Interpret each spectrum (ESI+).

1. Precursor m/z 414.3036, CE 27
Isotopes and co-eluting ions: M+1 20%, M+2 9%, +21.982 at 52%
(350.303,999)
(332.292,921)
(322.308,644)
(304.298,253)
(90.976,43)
Ion C23H44NO3S+; neutral C23H43NO3S, RDBE 3; structure open. It comes off at 6.5 min.
Annotated peaks: m/z 304.298 C21H38N+; m/z 322.308 C21H40NO+ (loss of C2H4O2S); m/z 332.292 C22H38NO+ (loss of CH6O2S); m/z 350.303 C22H40NO2+ (loss of CH4OS)

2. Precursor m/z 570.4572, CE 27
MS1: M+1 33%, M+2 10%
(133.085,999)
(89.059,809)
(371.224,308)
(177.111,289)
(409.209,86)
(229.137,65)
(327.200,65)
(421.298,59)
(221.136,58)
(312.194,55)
Likely formula C29H60O9 ([M+NH4]+, ion C29H64NO9+). Likely class: Organooxygen compounds. Confidence 0.93. It comes off at 6.5 min.
Annotated peaks: m/z 89.059 C4H9O2+; m/z 133.085 C6H13O3+; m/z 177.111 C8H17O4+; m/z 327.200 C14H31O8+; m/z 371.224 C16H35O9+
Chance of each structure for C29H60O9 [M+NH4]+: CCCCCCCCCCCC(C)OCCOCCOCCOCCOCCOCCOCCOCCO: 26%; CCCCCCCCCCCCCOCCOCCOCCOCCOCCOCCOCCOCCO: 14%; CCCCCCCCCCC(CC)OCCOCCOCCOCCOCCOCCOCCOCCO (in silico): 4%; CCCCCCC(CCCCCC)OCCOCCOCCOCCOCCOCCOCCOCCO (in silico): 3%; something else: 53%

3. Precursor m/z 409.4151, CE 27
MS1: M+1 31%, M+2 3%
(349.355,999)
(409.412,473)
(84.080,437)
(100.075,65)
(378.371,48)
The ion is C26H53N2O+. Confidence 0.95. It comes off at 6.5 min.
Annotated peaks: m/z 84.080 C5H10N+; m/z 100.075 C5H10NO+; m/z 349.355 C23H45N2+ (loss of C3H8O); m/z 378.371 C25H48NO+ (loss of CH5N); m/z 409.412 C26H53N2O+ precursor

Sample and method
Organism: Helicoverpa armigera
Mass spectrometer: Thermo Fusion Tribrid Orbitrap
Study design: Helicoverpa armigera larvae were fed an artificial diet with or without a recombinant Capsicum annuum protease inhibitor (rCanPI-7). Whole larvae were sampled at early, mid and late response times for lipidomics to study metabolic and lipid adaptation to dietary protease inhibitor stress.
This injection: method: positive mode; medium: artificial diet; time: late response (48 h); treatment: artificial diet (control); material: whole larvae
Study: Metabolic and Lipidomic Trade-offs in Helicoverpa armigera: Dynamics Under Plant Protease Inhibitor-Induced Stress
